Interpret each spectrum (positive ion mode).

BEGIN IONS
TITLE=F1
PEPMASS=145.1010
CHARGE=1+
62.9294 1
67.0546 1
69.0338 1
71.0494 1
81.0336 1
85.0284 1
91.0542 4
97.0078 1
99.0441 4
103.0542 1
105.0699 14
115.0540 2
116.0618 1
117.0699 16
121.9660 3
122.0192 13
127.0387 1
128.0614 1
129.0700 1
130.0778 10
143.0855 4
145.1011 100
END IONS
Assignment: Peaks explained: 129.0700 C10H9+, 117.0699 C9H9+, 115.0540 C9H7+, 105.0699 C8H9+, 103.0542 C8H7+, 91.0542 C7H7+. The ion is C11H13+. Retention 4.0 min.
Possible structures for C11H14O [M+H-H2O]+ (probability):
  4-methyl-1,2,3,4-tetrahydronaphthalen-1-ol, CC1CCC(O)c2ccccc21, p=0.04
  1-methyl-3,4-dihydro-2H-naphthalen-1-ol, CC1(O)CCCc2ccccc21, p=0.04
  2,2-dimethyl-1,3-dihydroinden-1-ol, CC1(C)Cc2ccccc2C1O, p=0.03
  other, p=0.89

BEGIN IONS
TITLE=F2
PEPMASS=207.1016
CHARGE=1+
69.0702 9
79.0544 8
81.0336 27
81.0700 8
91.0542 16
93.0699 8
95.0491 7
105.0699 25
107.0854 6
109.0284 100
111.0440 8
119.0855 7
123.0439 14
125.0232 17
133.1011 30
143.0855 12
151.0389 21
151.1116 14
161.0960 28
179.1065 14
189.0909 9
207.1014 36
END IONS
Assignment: Assigned ions: 161.0960 C11H13O+, 109.0284 C6H5O2+, 105.0699 C8H9+, 81.0336 C5H5O+. The ion is C12H15O3+. Retention 4.1 min.

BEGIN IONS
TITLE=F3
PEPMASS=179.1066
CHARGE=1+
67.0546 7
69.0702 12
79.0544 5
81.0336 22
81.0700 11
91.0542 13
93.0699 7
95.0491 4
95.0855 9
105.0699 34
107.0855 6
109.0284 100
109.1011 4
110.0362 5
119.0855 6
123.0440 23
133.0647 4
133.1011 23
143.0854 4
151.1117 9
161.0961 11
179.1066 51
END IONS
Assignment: Peaks explained: 123.0440 C7H7O2+, 109.0284 C6H5O2+, 105.0699 C8H9+. The ion is C11H15O2+. Retention 4.1 min.

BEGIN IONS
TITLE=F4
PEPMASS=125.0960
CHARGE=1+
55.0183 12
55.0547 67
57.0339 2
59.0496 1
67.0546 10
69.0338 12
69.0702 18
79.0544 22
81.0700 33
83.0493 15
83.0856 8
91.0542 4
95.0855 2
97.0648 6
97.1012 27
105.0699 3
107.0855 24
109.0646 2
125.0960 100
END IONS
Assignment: Fragment formulas: 97.1012 C7H13+, 81.0700 C6H9+, 55.0547 C4H7+. The ion is C8H13O+. Retention 4.2 min.

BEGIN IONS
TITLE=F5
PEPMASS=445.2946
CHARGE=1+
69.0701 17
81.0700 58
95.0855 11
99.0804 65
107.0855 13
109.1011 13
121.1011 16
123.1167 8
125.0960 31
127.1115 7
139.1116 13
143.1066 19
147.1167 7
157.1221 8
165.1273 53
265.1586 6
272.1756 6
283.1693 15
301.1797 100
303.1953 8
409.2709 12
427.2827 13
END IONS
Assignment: Main product ions: 301.1797 C19H25O3+, 99.0804 C6H11O+, 81.0700 C6H9+. The ion is C27H41O5+. Retention 4.2 min.

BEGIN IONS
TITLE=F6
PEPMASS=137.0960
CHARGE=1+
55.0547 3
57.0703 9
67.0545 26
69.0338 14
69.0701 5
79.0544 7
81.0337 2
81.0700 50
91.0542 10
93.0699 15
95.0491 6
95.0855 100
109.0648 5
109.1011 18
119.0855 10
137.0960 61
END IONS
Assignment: Fragments: 95.0855 C7H11+, 81.0700 C6H9+. The ion is C9H13O+. Retention 4.5 min.

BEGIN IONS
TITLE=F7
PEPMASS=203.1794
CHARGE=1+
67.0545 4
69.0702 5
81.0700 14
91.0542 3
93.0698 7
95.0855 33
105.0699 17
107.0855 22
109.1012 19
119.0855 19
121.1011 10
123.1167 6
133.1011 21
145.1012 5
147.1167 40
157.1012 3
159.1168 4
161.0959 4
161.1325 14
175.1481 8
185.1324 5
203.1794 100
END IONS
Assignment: Assigned ions: 119.0855 C9H11+, 109.1012 C8H13+, 107.0855 C8H11+, 105.0699 C8H9+, 95.0855 C7H11+, 81.0700 C6H9+. The ion is C15H23+. Retention 4.6 min.

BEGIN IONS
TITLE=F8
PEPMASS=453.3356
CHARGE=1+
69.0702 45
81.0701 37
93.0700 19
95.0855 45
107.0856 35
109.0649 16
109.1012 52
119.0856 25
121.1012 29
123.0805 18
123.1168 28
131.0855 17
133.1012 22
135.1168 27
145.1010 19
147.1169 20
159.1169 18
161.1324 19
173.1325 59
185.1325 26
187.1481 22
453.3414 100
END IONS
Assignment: No annotation. Retention 4.7 min.

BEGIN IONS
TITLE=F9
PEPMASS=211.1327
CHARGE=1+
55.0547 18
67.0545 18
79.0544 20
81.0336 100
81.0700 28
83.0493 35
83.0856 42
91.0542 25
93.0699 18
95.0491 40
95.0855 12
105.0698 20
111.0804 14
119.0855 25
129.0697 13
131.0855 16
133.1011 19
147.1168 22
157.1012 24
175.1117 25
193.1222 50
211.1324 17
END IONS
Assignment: The ion is C12H19O3+. Retention 4.7 min.

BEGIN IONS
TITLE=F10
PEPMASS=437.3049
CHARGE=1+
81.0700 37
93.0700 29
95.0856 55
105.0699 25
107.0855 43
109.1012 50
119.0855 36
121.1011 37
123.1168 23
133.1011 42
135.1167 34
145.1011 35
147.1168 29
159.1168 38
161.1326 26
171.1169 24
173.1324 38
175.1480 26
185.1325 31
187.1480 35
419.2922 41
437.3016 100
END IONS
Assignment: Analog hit: enoxolone | CC1(C(=O)O)CCC2(C)CCC3(C)C(=CC(=O)C4C5(C)CCC(O)C(C)(C)C5CCC43C)C2C1 | [M+H-H2O]+ | delta -16.0313 | -CH4. That gives C29H41O3+. Treat the relationship as a lead only. Retention 4.7 min.

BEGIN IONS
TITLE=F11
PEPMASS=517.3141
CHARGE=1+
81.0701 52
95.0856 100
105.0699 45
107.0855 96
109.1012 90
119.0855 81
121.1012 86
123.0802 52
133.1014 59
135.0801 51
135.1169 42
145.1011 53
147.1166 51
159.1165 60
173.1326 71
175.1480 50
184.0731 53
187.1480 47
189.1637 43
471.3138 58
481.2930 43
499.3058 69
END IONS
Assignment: C30H45O7+ fits the precursor and fragments; [M+H]+ of C30H44O7. Structure not assigned. Retention 4.8 min.

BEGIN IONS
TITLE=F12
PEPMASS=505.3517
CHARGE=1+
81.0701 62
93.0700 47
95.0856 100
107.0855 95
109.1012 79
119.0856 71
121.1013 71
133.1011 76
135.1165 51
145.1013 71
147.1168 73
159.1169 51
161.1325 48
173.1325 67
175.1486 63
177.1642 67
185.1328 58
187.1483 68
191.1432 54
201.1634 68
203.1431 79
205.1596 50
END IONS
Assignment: Fragments: 203.1431 C14H19O+, 109.1012 C8H13+, 107.0855 C8H11+, 95.0856 C7H11+. Likely formula C30H48O6 ([M+H]+, ion C30H49O6+). Retention 4.9 min.

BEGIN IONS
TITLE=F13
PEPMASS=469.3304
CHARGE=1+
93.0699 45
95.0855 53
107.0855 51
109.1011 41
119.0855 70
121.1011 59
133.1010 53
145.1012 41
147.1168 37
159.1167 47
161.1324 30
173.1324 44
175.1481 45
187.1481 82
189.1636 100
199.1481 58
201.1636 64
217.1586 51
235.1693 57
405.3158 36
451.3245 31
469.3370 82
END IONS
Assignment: Peaks explained: 189.1636 C14H21+, 187.1481 C14H19+, 119.0855 C9H11+. Level 3: C30H44O4 | [M+H]+ | CC1(C(=O)O)CCC2(C)CCC3(C)C(=C2C1)CC(=O)C1C2(C)CCC(=O)C(C)(C)C2CCC13C or isomer. Retention 4.9 min.

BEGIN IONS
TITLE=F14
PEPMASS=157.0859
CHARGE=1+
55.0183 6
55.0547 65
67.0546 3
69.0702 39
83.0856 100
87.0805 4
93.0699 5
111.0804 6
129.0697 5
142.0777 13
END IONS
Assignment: Assigned ions: 83.0856 C6H11+, 69.0702 C5H9+, 55.0547 C4H7+. The ion is C8H13O3+. Retention 4.9 min.

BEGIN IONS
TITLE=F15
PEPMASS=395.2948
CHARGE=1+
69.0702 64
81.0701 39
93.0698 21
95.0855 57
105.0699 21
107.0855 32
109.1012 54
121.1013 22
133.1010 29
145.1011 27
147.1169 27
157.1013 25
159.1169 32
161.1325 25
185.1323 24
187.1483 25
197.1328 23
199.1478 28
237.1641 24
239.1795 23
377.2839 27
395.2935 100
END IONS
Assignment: Main product ions: 109.1012 C8H13+, 95.0855 C7H11+, 81.0701 C6H9+, 69.0702 C5H9+. The ion is C27H39O2+. Retention 4.9 min.

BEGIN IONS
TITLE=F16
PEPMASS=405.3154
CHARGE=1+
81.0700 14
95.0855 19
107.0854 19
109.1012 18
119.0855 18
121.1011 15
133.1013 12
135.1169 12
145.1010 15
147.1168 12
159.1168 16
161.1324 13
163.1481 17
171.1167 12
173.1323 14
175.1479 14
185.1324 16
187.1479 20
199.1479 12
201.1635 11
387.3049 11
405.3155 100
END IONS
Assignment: Fragment formulas: 187.1479 C14H19+, 107.0854 C8H11+, 95.0855 C7H11+. Tentative composition C29H41O+. Retention 5.0 min.

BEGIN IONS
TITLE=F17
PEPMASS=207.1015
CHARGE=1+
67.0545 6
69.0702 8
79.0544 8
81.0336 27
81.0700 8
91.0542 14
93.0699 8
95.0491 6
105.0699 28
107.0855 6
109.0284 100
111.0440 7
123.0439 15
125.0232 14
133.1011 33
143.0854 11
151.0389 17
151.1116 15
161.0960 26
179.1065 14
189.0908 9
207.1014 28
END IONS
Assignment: Assigned ions: 109.0284 C6H5O2+, 105.0699 C8H9+, 81.0336 C5H5O+. The ion is C12H15O3+. Retention 5.0 min.

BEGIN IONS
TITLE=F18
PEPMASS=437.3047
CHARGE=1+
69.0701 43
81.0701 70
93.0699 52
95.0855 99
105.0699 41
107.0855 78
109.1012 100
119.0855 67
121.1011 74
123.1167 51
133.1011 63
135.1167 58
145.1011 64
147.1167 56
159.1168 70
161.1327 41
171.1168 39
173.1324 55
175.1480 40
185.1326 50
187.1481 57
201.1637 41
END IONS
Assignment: Assigned ions: 109.1012 C8H13+, 107.0855 C8H11+, 95.0855 C7H11+, 81.0701 C6H9+. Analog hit: enoxolone | CC1(C(=O)O)CCC2(C)CCC3(C)C(=CC(=O)C4C5(C)CCC(O)C(C)(C)C5CCC43C)C2C1 | [M+H-H2O]+ | delta -16.0313 | -CH4. That gives C29H41O3+. The scaffold is a hypothesis. Retention 5.1 min.

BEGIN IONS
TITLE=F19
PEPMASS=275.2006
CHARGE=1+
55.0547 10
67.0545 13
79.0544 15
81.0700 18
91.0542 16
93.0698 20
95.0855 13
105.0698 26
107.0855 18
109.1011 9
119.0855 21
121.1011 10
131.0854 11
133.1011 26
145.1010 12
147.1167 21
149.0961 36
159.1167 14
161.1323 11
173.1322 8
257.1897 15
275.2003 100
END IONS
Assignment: Fragment formulas: 149.0961 C10H13O+, 119.0855 C9H11+, 105.0698 C8H9+, 93.0698 C7H9+. The ion is C18H27O2+. Retention 5.2 min.

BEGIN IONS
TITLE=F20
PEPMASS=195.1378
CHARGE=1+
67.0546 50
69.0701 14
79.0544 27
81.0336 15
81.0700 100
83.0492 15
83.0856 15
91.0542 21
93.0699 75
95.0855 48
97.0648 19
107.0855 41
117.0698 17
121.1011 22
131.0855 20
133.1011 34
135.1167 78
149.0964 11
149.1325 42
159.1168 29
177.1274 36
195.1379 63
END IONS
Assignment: Peaks explained: 93.0699 C7H9+, 81.0700 C6H9+, 67.0546 C5H7+. The ion is C12H19O2+. Retention 5.2 min.

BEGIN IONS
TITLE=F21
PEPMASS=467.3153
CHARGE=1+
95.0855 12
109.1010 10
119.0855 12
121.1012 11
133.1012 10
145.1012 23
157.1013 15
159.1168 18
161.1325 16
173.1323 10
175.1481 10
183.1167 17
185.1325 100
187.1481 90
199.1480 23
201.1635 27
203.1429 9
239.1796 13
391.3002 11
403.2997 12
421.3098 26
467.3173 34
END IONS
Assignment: Peaks explained: 187.1481 C14H19+, 185.1325 C14H17+. The ion is C30H43O4+. Retention 5.4 min.

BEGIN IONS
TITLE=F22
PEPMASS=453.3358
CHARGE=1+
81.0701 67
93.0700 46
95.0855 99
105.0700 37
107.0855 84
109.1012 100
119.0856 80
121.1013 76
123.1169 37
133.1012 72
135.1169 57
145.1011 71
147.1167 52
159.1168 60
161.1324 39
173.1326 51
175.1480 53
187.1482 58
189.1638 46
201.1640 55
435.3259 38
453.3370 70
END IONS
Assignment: Assigned ions: 187.1482 C14H19+, 119.0856 C9H11+, 109.1012 C8H13+, 107.0855 C8H11+, 95.0855 C7H11+, 81.0701 C6H9+. The ion is C30H45O3+. Retention 5.5 min.

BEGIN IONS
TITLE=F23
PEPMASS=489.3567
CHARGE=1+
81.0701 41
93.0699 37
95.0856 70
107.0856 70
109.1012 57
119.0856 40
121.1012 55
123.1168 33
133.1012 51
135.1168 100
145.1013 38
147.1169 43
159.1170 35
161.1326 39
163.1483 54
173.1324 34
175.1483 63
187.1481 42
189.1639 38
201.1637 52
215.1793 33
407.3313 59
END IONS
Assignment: Assigned ions: 175.1483 C13H19+, 107.0856 C8H11+, 95.0856 C7H11+. The ion is C30H49O5+. Retention 5.5 min.

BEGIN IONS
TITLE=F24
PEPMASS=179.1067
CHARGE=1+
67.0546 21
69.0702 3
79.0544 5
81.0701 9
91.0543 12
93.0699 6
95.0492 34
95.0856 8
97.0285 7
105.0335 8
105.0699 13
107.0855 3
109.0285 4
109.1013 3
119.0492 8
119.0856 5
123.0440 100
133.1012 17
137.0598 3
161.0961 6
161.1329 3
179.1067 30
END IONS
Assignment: Peaks explained: 123.0440 C7H7O2+, 105.0699 C8H9+, 95.0492 C6H7O+, 91.0543 C7H7+, 81.0701 C6H9+, 67.0546 C5H7+. Likely formula C11H14O2 ([M+H]+, ion C11H15O2+). Retention 5.5 min.

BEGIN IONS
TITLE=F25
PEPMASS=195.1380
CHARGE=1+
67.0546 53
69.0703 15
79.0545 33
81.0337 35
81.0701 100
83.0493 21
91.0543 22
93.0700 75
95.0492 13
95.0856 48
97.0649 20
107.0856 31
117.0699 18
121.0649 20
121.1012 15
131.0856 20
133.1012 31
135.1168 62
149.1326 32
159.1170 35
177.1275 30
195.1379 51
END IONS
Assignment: Fragments: 93.0700 C7H9+, 81.0701 C6H9+. The ion is C12H19O2+. Retention 5.6 min.

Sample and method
Source given for the study: environmental samples
Mass spectrometer: Q Exactive
Sample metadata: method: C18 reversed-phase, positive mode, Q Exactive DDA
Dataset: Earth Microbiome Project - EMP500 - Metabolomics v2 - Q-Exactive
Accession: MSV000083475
